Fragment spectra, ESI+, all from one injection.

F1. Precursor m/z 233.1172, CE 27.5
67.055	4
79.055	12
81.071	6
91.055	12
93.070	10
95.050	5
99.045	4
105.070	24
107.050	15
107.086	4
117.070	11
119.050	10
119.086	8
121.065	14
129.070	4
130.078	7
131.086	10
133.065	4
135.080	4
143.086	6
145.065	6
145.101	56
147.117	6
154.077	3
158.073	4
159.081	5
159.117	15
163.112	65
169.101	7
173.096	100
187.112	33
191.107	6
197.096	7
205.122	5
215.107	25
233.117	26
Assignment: The ion is C14H17O3+.
Assigned peaks: 233.117 C14H17O3+ (precursor); 215.107 C14H15O2+ (loss of H2O); 205.122 C13H17O2+ (loss of CO); 197.096 C14H13O+ (loss of 2 H2O); 191.107 C12H15O2+ (loss of C2H2O); 187.112 C13H15O+ (loss of CH2O2); 173.096 C12H13O+ (loss of C2H4O2); 169.101 C13H13+ (loss of CH2O2 + H2O); 163.112 C11H15O+ (loss of C3H2O2); 159.117 C12H15+ (loss of C2H2O3); 159.081 C11H11O+ (loss of C3H6O2); 147.117 C11H15+ (loss of C3H2O3); 145.101 C11H13+ (loss of C3H4O3); 145.065 C10H9O+ (loss of C4H8O2); 143.086 C11H11+ (loss of C3H6O3); 135.080 C9H11O+ (loss of C5H6O2); 131.086 C10H11+; 129.070 C10H9+; 121.065 C8H9O+; 119.086 C9H11+; 119.050 C8H7O+; 117.070 C9H9+; 107.086 C8H11+; 107.050 C7H7O+; 105.070 C8H9+; 99.045 C5H7O2+; 95.050 C6H7O+; 93.070 C7H9+; 91.055 C7H7+; 81.071 C6H9+; 79.055 C6H7+; 67.055 C5H7+

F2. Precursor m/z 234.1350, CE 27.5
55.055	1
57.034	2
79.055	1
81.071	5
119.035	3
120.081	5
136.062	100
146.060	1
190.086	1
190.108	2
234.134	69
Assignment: The ion is C11H16N5O+. Likely class: Imidazopyrimidines.
Assigned peaks: 234.134 C11H16N5O+ (precursor); 136.062 C5H6N5+ (loss of C6H10O); 120.081 C8H10N+; 81.071 C6H9+

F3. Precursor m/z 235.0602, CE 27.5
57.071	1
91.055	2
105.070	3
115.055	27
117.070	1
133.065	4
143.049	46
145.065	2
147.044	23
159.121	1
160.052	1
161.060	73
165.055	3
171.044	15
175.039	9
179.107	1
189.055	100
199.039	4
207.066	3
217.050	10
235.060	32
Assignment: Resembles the [M+H-H2O]+ spectrum of Benzylsuccinic acid (O=C(O)CC(Cc1ccccc1)C(=O)O, m/z 191.0703); the precursor differs by +CO2. Ion formula C12H11O5+. Likely change: a carboxyl group added. The link is tentative.
Assigned peaks: 235.060 C12H11O5+ (precursor); 217.050 C12H9O4+ (loss of H2O); 189.055 C11H9O3+ (loss of CH2O2); 171.044 C11H7O2+ (loss of CH2O2 + H2O); 161.060 C10H9O2+ (loss of C2H2O3); 145.065 C10H9O+ (loss of C2H2O4); 117.070 C9H9+; 115.055 C9H7+; 91.055 C7H7+

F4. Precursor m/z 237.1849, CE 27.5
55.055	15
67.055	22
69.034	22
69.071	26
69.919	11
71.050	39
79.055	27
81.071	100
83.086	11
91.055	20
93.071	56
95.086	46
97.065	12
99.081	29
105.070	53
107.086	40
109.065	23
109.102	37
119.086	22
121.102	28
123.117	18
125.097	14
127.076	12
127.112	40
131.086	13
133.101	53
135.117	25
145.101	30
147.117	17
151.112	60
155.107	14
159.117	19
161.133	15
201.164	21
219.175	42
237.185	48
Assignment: The ion is C15H25O2+.
Assigned peaks: 237.185 C15H25O2+ (precursor); 219.175 C15H23O+ (loss of H2O); 201.164 C15H21+ (loss of 2 H2O); 161.133 C12H17+ (loss of C3H8O2); 159.117 C12H15+ (loss of C3H10O2); 155.107 C9H15O2+ (loss of C6H10); 151.112 C10H15O+ (loss of C5H10O); 147.117 C11H15+ (loss of C4H10O2); 135.117 C10H15+; 133.101 C10H13+; 127.112 C8H15O+; 127.076 C7H11O2+; 125.097 C8H13O+; 123.117 C9H15+; 121.102 C9H13+; 119.086 C9H11+; 109.102 C8H13+; 109.065 C7H9O+; 107.086 C8H11+; 105.070 C8H9+; 99.081 C6H11O+; 97.065 C6H9O+; 95.086 C7H11+; 93.071 C7H9+; 91.055 C7H7+; 83.086 C6H11+; 81.071 C6H9+; 79.055 C6H7+; 71.050 C4H7O+; 69.071 C5H9+; 69.034 C4H5O+; 67.055 C5H7+; 55.055 C4H7+

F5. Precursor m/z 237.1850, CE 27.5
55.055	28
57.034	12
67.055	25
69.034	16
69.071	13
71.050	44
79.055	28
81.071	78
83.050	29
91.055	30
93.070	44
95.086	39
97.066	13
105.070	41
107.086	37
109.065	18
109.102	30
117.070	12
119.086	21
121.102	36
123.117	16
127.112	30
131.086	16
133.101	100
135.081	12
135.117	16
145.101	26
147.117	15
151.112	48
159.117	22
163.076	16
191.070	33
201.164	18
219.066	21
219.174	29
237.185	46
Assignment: The ion is C15H25O2+.
Assigned peaks: 237.185 C15H25O2+ (precursor); 219.174 C15H23O+ (loss of H2O); 201.164 C15H21+ (loss of 2 H2O); 159.117 C12H15+ (loss of C3H10O2); 151.112 C10H15O+ (loss of C5H10O); 147.117 C11H15+ (loss of C4H10O2); 135.117 C10H15+; 135.081 C9H11O+; 133.101 C10H13+; 127.112 C8H15O+; 123.117 C9H15+; 121.102 C9H13+; 119.086 C9H11+; 117.070 C9H9+; 109.102 C8H13+; 109.065 C7H9O+; 107.086 C8H11+; 105.070 C8H9+; 97.066 C6H9O+; 95.086 C7H11+; 93.070 C7H9+; 91.055 C7H7+; 83.050 C5H7O+; 81.071 C6H9+; 79.055 C6H7+; 71.050 C4H7O+; 69.071 C5H9+; 69.034 C4H5O+; 67.055 C5H7+; 57.034 C3H5O+; 55.055 C4H7+

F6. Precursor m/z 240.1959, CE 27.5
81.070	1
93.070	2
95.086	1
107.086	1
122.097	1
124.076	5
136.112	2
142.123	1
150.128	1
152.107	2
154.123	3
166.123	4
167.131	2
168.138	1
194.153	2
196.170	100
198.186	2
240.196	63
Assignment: The ion is C14H26NO2+.
Assigned peaks: 240.196 C14H26NO2+ (precursor); 196.170 C12H22NO+ (loss of C2H4O); 124.076 C7H10NO+

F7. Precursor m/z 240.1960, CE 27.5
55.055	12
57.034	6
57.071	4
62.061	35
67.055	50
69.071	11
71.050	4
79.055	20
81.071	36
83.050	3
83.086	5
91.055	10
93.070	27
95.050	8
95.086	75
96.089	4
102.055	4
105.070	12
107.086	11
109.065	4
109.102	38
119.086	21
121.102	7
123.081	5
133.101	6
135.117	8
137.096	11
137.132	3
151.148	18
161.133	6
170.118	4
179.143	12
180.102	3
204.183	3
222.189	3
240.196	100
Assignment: [M+H]+ of NAE 12:2, C14H25NO2 (rule-based lipid annotation). The chain is known only by its carbons and double bonds.
Assigned peaks: 240.196 C14H26NO2+ (precursor); 179.143 C12H19O+ (loss of C2H7NO); 170.118 C9H16NO2+ (loss of C5H10); 161.133 C12H17+ (loss of C2H9NO2); 151.148 C11H19+ (loss of C3H7NO2); 137.096 C9H13O+; 135.117 C10H15+; 123.081 C8H11O+; 121.102 C9H13+; 119.086 C9H11+; 109.102 C8H13+; 109.065 C7H9O+; 107.086 C8H11+; 105.070 C8H9+; 102.055 C4H8NO2+; 95.086 C7H11+; 95.050 C6H7O+; 93.070 C7H9+; 91.055 C7H7+; 83.086 C6H11+; 83.050 C5H7O+; 81.071 C6H9+; 79.055 C6H7+; 71.050 C4H7O+; 69.071 C5H9+; 67.055 C5H7+; 62.061 C2H8NO+; 57.071 C4H9+; 57.034 C3H5O+; 55.055 C4H7+

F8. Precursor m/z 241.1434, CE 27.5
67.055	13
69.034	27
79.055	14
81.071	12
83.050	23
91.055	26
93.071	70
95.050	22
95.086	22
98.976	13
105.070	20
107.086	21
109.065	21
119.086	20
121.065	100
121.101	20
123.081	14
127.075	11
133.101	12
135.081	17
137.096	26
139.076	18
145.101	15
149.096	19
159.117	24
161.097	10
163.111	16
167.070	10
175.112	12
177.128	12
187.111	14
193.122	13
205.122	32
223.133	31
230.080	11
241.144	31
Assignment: Level 3: related to the [M+H]+ ion of 2-(7-hydroxy-6-methyloctyl)-2H-furan-5-one, CC(O)C(C)CCCCCC1C=CC(=O)O1, with +O -H2 (+13.9793 Da). So [M+H]+ of C13H20O4. The link is tentative.
Assigned peaks: 241.144 C13H21O4+ (precursor); 223.133 C13H19O3+ (loss of H2O); 205.122 C13H17O2+ (loss of 2 H2O); 187.111 C13H15O+ (loss of 3 H2O); 177.128 C12H17O+ (loss of CH2O2 + H2O); 167.070 C9H11O3+ (loss of C4H10O); 163.111 C11H15O+ (loss of C2H6O3); 161.097 C11H13O+ (loss of C2H8O3); 149.096 C10H13O+ (loss of C3H8O3); 145.101 C11H13+ (loss of C2H8O4); 139.076 C8H11O2+; 137.096 C9H13O+; 135.081 C9H11O+; 123.081 C8H11O+; 121.101 C9H13+; 121.065 C8H9O+; 119.086 C9H11+; 109.065 C7H9O+; 107.086 C8H11+; 105.070 C8H9+; 95.086 C7H11+; 95.050 C6H7O+; 93.071 C7H9+; 91.055 C7H7+; 83.050 C5H7O+; 81.071 C6H9+; 79.055 C6H7+; 69.034 C4H5O+; 67.055 C5H7+

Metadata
Source given for the study: Melia azedarach
MS platform: Q Exactive
Title: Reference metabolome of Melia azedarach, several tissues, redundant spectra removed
